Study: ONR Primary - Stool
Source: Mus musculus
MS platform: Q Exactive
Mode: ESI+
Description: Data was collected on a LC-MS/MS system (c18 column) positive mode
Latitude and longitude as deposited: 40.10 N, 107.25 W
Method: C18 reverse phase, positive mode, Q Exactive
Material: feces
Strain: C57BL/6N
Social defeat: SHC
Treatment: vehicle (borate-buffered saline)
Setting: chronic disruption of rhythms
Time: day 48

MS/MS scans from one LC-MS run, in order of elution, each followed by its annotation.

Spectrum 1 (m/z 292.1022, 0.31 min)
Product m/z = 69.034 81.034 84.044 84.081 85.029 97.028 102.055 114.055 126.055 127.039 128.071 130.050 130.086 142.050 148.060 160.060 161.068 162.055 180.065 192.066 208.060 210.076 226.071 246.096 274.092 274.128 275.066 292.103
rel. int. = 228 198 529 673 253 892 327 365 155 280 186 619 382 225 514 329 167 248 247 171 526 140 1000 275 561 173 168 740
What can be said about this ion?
Ion formula C11H18NO8+; adduct and structure open. Class: Carboxylic acids and derivatives. Confidence 1.00.
Fragment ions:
- m/z 69.034 C4H5O+
- m/z 81.034 C5H5O+
- m/z 84.044 C4H6NO+
- m/z 84.081 C5H10N+
- m/z 85.029 C4H5O2+
- m/z 97.028 C5H5O2+
- m/z 102.055 C4H8NO2+
- m/z 114.055 C5H8NO2+
- m/z 126.055 C6H8NO2+
- m/z 127.039 C6H7O3+
- m/z 128.071 C6H10NO2+
- m/z 130.050 C5H8NO3+
- m/z 130.086 C6H12NO2+
- m/z 142.050 C6H8NO3+
- m/z 148.060 C5H10NO4+
- m/z 160.060 C6H10NO4+
- m/z 162.055 C9H8NO2+
- m/z 180.065 C9H10NO3+
- m/z 192.066 C10H10NO3+
- m/z 208.060 C10H10NO4+
- m/z 210.076 C10H12NO4+
- m/z 226.071 C10H12NO5+
- m/z 246.096 C10H16NO6+
- m/z 274.092 C11H16NO7+
- m/z 292.103 precursor

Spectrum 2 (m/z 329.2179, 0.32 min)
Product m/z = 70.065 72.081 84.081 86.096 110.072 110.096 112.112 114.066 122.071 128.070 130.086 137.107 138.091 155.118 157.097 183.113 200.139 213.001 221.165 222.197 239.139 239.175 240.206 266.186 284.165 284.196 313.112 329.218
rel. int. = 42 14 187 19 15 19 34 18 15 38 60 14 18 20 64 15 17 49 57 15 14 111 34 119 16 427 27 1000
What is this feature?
Ion formula C15H29N4O4+; adduct and structure open. Class: Carboxylic acids and derivatives. Confidence 0.97.
Candidates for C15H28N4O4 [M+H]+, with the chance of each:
- NC(CCCCN=CCC=NCCCCC(N)C(=O)O)C(=O)O (in silico) 0.14
- NC(CCCCN1C=CN(CCCCC(N)C(=O)O)C1)C(=O)O 0.09
- CC(C=NCCCCC(N)C(=O)O)=NCCCCC(N)C(=O)O (in silico) 0.05
- something else 0.72
Fragment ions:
- m/z 70.065 C4H8N+
- m/z 84.081 C5H10N+
- m/z 86.096 C5H12N+
- m/z 110.096 C7H12N+
- m/z 112.112 C7H14N+
- m/z 114.066 C4H8N3O+
- m/z 128.070 C6H10NO2+
- m/z 130.086 C6H12NO2+
- m/z 138.091 C8H12NO+
- m/z 155.118 C8H15N2O+
- m/z 157.097 C7H13N2O2+
- m/z 200.139 C9H18N3O2+
- m/z 221.165 C13H21N2O+
- m/z 239.175 C13H23N2O2+
- m/z 240.206 C13H26N3O+
- m/z 266.186 C14H24N3O2+
- m/z 284.196 C14H26N3O3+
- m/z 329.218 precursor

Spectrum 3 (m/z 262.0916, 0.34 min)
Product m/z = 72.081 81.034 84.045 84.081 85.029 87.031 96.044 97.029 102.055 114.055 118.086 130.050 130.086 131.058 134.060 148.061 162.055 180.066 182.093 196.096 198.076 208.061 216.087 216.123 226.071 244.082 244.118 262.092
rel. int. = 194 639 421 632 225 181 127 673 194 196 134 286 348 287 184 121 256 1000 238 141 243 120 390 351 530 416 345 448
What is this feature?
Ion formula C10H16NO7+; adduct and structure open. Confidence 0.94.
Fragment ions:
- m/z 72.081 C4H10N+
- m/z 81.034 C5H5O+
- m/z 84.045 C4H6NO+
- m/z 84.081 C5H10N+
- m/z 85.029 C4H5O2+
- m/z 96.044 C5H6NO+
- m/z 97.029 C5H5O2+
- m/z 102.055 C4H8NO2+
- m/z 114.055 C5H8NO2+
- m/z 118.086 C5H12NO2+
- m/z 130.050 C5H8NO3+
- m/z 130.086 C6H12NO2+
- m/z 134.060 C8H8NO+
- m/z 148.061 C5H10NO4+
- m/z 162.055 C9H8NO2+
- m/z 180.066 C9H10NO3+
- m/z 198.076 C9H12NO4+
- m/z 208.061 C10H10NO4+
- m/z 216.087 C9H14NO5+
- m/z 226.071 C10H12NO5+
- m/z 244.082 C10H14NO6+
- m/z 262.092 precursor

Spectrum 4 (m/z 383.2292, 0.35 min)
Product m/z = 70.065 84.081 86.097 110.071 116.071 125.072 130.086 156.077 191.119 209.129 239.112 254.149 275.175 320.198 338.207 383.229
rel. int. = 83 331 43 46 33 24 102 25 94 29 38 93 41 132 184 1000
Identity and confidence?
C18H31N4O5+; most likely C18H30N4O5 as [M+H]+. No structure assigned. Class: Carboxylic acids and derivatives. Confidence 0.92.
Fragment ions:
- m/z 70.065 C4H8N+
- m/z 84.081 C5H10N+
- m/z 86.097 C5H12N+
- m/z 110.071 C5H8N3+
- m/z 116.071 C5H10NO2+
- m/z 125.072 C6H9N2O+
- m/z 130.086 C6H12NO2+
- m/z 156.077 C6H10N3O2+
- m/z 191.119 C11H15N2O+
- m/z 209.129 C11H17N2O2+
- m/z 254.149 C12H20N3O3+
- m/z 275.175 C16H23N2O2+
- m/z 338.207 C17H28N3O4+
- m/z 383.229 precursor

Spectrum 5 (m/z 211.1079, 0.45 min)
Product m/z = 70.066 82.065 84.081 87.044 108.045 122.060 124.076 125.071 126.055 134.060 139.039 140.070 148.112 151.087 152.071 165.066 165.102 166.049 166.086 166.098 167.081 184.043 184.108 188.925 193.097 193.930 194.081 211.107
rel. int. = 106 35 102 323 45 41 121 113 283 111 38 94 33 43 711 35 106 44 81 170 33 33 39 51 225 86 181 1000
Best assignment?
Ion formula C10H15N2O3+; adduct and structure open. Confidence 0.99.
Fragment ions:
- m/z 70.066 C4H8N+
- m/z 82.065 C5H8N+
- m/z 84.081 C5H10N+
- m/z 87.044 C4H7O2+
- m/z 108.045 C6H6NO+
- m/z 122.060 C7H8NO+
- m/z 124.076 C7H10NO+
- m/z 125.071 C6H9N2O+
- m/z 126.055 C6H8NO2+
- m/z 134.060 C8H8NO+
- m/z 139.039 C7H7O3+
- m/z 140.070 C7H10NO2+
- m/z 151.087 C8H11N2O+
- m/z 152.071 C8H10NO2+
- m/z 165.066 C8H9N2O2+
- m/z 165.102 C9H13N2O+
- m/z 166.049 C8H8NO3+
- m/z 166.086 C9H12NO2+
- m/z 167.081 C8H11N2O2+
- m/z 193.097 C10H13N2O2+
- m/z 194.081 C10H12NO3+
- m/z 211.107 precursor

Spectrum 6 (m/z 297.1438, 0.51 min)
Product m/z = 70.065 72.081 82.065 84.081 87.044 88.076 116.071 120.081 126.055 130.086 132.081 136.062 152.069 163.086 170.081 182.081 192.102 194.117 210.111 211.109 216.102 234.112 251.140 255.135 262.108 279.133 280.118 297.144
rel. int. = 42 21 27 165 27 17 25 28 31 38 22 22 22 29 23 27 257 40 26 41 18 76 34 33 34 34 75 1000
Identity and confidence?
C14H21N2O5+; most likely C14H20N2O5 as [M+H]+. No structure assigned. Confidence 0.82.
Candidates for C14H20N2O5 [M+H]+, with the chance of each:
- NCCCC(NC(Cc1ccc(O)cc1)C(=O)O)C(=O)O 0.45
- something else 0.55
Fragment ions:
- m/z 70.065 C4H8N+
- m/z 72.081 C4H10N+
- m/z 82.065 C5H8N+
- m/z 84.081 C5H10N+
- m/z 87.044 C4H7O2+
- m/z 88.076 C4H10NO+
- m/z 116.071 C5H10NO2+
- m/z 120.081 C8H10N+
- m/z 126.055 C6H8NO2+
- m/z 130.086 C6H12NO2+
- m/z 132.081 C9H10N+
- m/z 163.086 C9H11N2O+
- m/z 170.081 C8H12NO3+
- m/z 182.081 C9H12NO3+
- m/z 192.102 C11H14NO2+
- m/z 194.117 C11H16NO2+
- m/z 216.102 C13H14NO2+
- m/z 234.112 C13H16NO3+
- m/z 251.140 C13H19N2O3+
- m/z 262.108 C14H16NO4+
- m/z 279.133 C14H19N2O4+
- m/z 280.118 C14H18NO5+
- m/z 297.144 precursor

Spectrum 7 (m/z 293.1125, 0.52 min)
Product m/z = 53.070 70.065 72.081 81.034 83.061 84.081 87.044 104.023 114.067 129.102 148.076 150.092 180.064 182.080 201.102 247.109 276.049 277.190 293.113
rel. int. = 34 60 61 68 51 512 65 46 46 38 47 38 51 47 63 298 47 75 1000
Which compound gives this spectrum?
C14H17N2O5+; most likely C14H16N2O5 as [M+H]+. No structure assigned. Confidence 0.78.
Fragment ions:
- m/z 70.065 C4H8N+
- m/z 72.081 C4H10N+
- m/z 81.034 C5H5O+
- m/z 83.061 C4H7N2+
- m/z 84.081 C5H10N+
- m/z 87.044 C4H7O2+
- m/z 129.102 C6H13N2O+
- m/z 148.076 C9H10NO+
- m/z 150.092 C9H12NO+
- m/z 182.080 C9H12NO3+
- m/z 201.102 C12H13N2O+
- m/z 247.109 C13H15N2O3+
- m/z 293.113 precursor

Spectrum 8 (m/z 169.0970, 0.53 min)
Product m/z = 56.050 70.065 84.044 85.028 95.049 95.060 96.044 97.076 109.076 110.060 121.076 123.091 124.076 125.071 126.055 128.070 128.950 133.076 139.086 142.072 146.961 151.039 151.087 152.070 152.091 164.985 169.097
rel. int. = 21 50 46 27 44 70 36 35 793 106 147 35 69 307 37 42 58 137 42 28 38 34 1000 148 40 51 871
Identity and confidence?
Ion formula C8H13N2O2+; adduct and structure open. Confidence 0.99.
Fragment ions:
- m/z 70.065 C4H8N+
- m/z 84.044 C4H6NO+
- m/z 95.049 C6H7O+
- m/z 95.060 C5H7N2+
- m/z 109.076 C6H9N2+
- m/z 110.060 C6H8NO+
- m/z 121.076 C7H9N2+
- m/z 124.076 C7H10NO+
- m/z 125.071 C6H9N2O+
- m/z 128.070 C6H10NO2+
- m/z 133.076 C8H9N2+
- m/z 139.086 C7H11N2O+
- m/z 151.087 C8H11N2O+
- m/z 152.070 C8H10NO2+
- m/z 169.097 precursor

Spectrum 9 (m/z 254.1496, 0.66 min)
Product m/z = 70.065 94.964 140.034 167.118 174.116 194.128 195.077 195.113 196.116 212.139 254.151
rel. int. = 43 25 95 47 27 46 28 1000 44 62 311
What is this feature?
C12H20N3O3+; most likely C12H19N3O3 as [M+H]+. No structure assigned. Class: Carboxylic acids and derivatives. Confidence 0.96.
Candidates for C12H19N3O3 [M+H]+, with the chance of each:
- CC(=O)NCCCC1NC(=O)C2CCCN2C1=O (in silico) 0.22
- something else 0.78
Fragment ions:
- m/z 70.065 C4H8N+
- m/z 140.034 C6H6NO3+
- m/z 167.118 C9H15N2O+
- m/z 194.128 C10H16N3O+
- m/z 195.113 C10H15N2O2+
- m/z 212.139 C10H18N3O2+
- m/z 254.151 precursor

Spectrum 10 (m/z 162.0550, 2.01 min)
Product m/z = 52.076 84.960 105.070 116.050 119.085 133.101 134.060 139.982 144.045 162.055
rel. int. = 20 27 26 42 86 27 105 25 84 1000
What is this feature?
C9H8NO2+; most likely C9H7NO2 as [M+H]+. No structure assigned. Confidence 0.95.
Candidates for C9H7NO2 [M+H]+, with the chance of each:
- 3-hydroxy-1H-quinolin-2-one, O=c1[nH]c2ccccc2cc1O 0.06
- 2,8-Quinolinediol, O=c1ccc2cccc(O)c2[nH]1 0.06
- quinoline-2,6-diol, Oc1ccc2nc(O)ccc2c1 0.06
- 2,4-Quinolinediol, Oc1cc(O)c2ccccc2n1 0.05
- something else 0.77
Fragment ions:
- m/z 116.050 C8H6N+
- m/z 134.060 C8H8NO+
- m/z 144.045 C9H6NO+
- m/z 162.055 precursor

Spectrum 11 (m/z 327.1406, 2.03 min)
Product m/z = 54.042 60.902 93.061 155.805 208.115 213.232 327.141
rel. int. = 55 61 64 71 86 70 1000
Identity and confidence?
No confident match or formula.

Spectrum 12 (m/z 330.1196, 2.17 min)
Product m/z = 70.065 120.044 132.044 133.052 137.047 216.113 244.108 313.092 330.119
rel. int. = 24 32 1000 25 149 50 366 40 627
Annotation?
The ion is best explained as C15H16N5O4+.
Fragment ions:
- m/z 132.044 C8H6NO+
- m/z 137.047 C7H7NO2+•
- m/z 216.113 C12H14N3O+
- m/z 244.108 C13H14N3O2+
- m/z 330.119 precursor

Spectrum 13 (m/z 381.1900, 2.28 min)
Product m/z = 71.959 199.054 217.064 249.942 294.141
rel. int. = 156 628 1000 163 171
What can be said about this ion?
Unknown.

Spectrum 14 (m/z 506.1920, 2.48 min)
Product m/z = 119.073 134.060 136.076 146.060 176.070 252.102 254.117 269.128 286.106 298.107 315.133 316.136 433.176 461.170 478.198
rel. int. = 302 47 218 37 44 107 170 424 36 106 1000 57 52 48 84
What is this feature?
C27H28N3O7+; most likely C27H27N3O7 as [M+H]+. No structure assigned. Class: Carboxylic acids and derivatives. Confidence 0.95.
Fragment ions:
- m/z 119.073 C8H9N+•
- m/z 134.060 C8H8NO+
- m/z 136.076 C8H10NO+
- m/z 176.070 C10H10NO2+
- m/z 252.102 C16H14NO2+
- m/z 254.117 C16H16NO2+
- m/z 269.128 C16H17N2O2+
- m/z 298.107 C17H16NO4+
- m/z 315.133 C17H19N2O4+
- m/z 433.176 C25H25N2O5+
- m/z 461.170 C26H25N2O6+
- m/z 478.198 C26H28N3O6+

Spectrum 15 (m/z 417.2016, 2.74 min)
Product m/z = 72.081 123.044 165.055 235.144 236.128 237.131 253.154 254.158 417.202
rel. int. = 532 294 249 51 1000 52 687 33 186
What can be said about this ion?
C22H29N2O6+; most likely C22H28N2O6 as [M+H]+. No structure assigned. Class: Phenols. Confidence 0.99.
Candidates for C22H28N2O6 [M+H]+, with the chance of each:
- O=C(CCc1ccc(O)c(O)c1)NCCCCNC(=O)CCc1ccc(O)c(O)c1 (in silico) 0.20
- O=C(CCc1ccc(O)cc1O)NCCCCNC(=O)CCc1ccc(O)cc1O 0.04
- something else 0.76
Fragment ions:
- m/z 72.081 C4H10N+
- m/z 123.044 C7H7O2+
- m/z 165.055 C9H9O3+
- m/z 235.144 C13H19N2O2+
- m/z 236.128 C13H18NO3+
- m/z 253.154 C13H21N2O3+
- m/z 417.202 precursor

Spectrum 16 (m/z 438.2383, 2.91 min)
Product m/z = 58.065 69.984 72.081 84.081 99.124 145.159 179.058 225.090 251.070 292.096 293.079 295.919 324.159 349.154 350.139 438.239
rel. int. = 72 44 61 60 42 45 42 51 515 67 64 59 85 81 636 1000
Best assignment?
C25H32N3O4+; most likely C25H31N3O4 as [M+H]+. No structure assigned. Confidence 0.90.
Fragment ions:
- m/z 58.065 C3H8N+
- m/z 72.081 C4H10N+
- m/z 84.081 C5H10N+
- m/z 145.159 C9H21O+
- m/z 225.090 C15H13O2+
- m/z 251.070 C16H11O3+
- m/z 292.096 C18H14NO3+
- m/z 293.079 C16H11N3O3+•
- m/z 324.159 C20H22NO3+
- m/z 349.154 C21H21N2O3+
- m/z 350.139 C21H20NO4+
- m/z 438.239 precursor

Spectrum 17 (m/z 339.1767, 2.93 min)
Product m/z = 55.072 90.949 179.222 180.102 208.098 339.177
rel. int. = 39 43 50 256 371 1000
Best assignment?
Unassigned.

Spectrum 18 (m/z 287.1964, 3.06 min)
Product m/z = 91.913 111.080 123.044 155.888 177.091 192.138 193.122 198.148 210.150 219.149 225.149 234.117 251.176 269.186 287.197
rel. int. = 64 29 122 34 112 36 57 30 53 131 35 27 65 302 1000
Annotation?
Ion formula C14H27N2O4+; adduct and structure open. Confidence 0.99.
Fragment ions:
- m/z 111.080 C7H11O+
- m/z 123.044 C7H7O2+
- m/z 177.091 C11H13O2+
- m/z 192.138 C12H18NO+
- m/z 193.122 C12H17O2+
- m/z 198.148 C11H20NO2+
- m/z 219.149 C13H19N2O+
- m/z 225.149 C13H21O3+
- m/z 251.176 C14H23N2O2+
- m/z 269.186 C14H25N2O3+
- m/z 287.197 precursor

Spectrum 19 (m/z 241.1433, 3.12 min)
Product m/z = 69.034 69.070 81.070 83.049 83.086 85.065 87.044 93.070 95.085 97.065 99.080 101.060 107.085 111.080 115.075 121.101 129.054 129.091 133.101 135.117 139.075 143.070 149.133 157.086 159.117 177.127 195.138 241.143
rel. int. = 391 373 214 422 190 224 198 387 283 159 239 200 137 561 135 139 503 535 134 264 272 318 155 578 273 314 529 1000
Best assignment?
C13H21O4+; most likely C13H20O4 as [M+H]+. No structure assigned. Confidence 0.90.
Fragment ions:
- m/z 69.034 C4H5O+
- m/z 69.070 C5H9+
- m/z 81.070 C6H9+
- m/z 83.049 C5H7O+
- m/z 83.086 C6H11+
- m/z 85.065 C5H9O+
- m/z 87.044 C4H7O2+
- m/z 93.070 C7H9+
- m/z 95.085 C7H11+
- m/z 97.065 C6H9O+
- m/z 99.080 C6H11O+
- m/z 101.060 C5H9O2+
- m/z 107.085 C8H11+
- m/z 111.080 C7H11O+
- m/z 115.075 C6H11O2+
- m/z 121.101 C9H13+
- m/z 129.054 C6H9O3+
- m/z 129.091 C7H13O2+
- m/z 133.101 C10H13+
- m/z 135.117 C10H15+
- m/z 139.075 C8H11O2+
- m/z 143.070 C7H11O3+
- m/z 149.133 C11H17+
- m/z 157.086 C8H13O3+
- m/z 159.117 C12H15+
- m/z 177.127 C12H17O+
- m/z 195.138 C12H19O2+
- m/z 241.143 precursor

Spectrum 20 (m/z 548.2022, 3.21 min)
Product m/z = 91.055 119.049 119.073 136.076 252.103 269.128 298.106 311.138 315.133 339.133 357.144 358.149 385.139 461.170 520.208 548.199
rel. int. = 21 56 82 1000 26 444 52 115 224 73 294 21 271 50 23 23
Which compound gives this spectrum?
C29H30N3O8+; most likely C29H29N3O8 as [M+H]+. No structure assigned. Class: Carboxylic acids and derivatives. Confidence 0.96.
Candidates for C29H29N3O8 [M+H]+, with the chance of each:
- CC(=O)NC1Cc2ccc(cc2)Oc2cc(ccc2O)CC(C(=O)O)N=C(O)C(Cc2ccc(O)cc2)N=C1O 0.18
- CC(=O)NC1Cc2cccc(c2)Oc2cc(ccc2O)CC(C(=O)O)NC(=O)C(Cc2ccc(O)cc2)NC1=O 0.15
- something else 0.67
Fragment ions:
- m/z 119.049 C8H7O+
- m/z 136.076 C8H10NO+
- m/z 269.128 C16H17N2O2+
- m/z 311.138 C18H19N2O3+
- m/z 315.133 C17H19N2O4+
- m/z 339.133 C19H19N2O4+
- m/z 357.144 C19H21N2O5+
- m/z 385.139 C20H21N2O6+
- m/z 461.170 C26H25N2O6+
- m/z 548.199 precursor

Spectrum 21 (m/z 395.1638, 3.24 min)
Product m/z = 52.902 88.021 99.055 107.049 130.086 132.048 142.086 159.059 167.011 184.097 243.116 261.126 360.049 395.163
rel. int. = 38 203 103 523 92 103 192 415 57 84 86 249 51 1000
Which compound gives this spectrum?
Ion formula C19H27N2O5S+; adduct and structure open. Confidence 0.91.
Fragment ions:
- m/z 88.021 C3H6NS+
- m/z 99.055 C4H7N2O+
- m/z 107.049 C7H7O+
- m/z 130.086 C6H12NO2+
- m/z 132.048 C5H10NOS+
- m/z 142.086 C7H12NO2+
- m/z 159.059 C6H11N2OS+
- m/z 184.097 C9H14NO3+
- m/z 243.116 C11H19N2O2S+
- m/z 261.126 C11H21N2O3S+
- m/z 395.163 precursor

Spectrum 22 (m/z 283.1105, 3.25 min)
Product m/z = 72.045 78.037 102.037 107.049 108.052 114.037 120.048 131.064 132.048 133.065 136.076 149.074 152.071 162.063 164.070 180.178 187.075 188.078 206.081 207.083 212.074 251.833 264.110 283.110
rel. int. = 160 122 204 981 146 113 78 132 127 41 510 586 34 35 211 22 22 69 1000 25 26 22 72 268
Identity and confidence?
C13H19N2O3S+; most likely C13H18N2O3S as [M+H]+. No structure assigned. Confidence 0.99.
Candidates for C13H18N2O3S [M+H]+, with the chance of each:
- O=C(CCN=C(O)Cc1ccc(O)cc1)NCCS (in silico) 0.12
- something else 0.88
Fragment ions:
- m/z 72.045 C3H6NO+
- m/z 78.037 C2H8NS+
- m/z 102.037 C4H8NS+
- m/z 107.049 C7H7O+
- m/z 114.037 C5H8NS+
- m/z 120.048 C4H10NOS+
- m/z 131.064 C5H11N2S+
- m/z 132.048 C5H10NOS+
- m/z 133.065 C9H9O+
- m/z 136.076 C8H10NO+
- m/z 149.074 C5H13N2OS+
- m/z 164.070 C9H10NO2+
- m/z 206.081 C11H12NO3+
- m/z 283.110 precursor
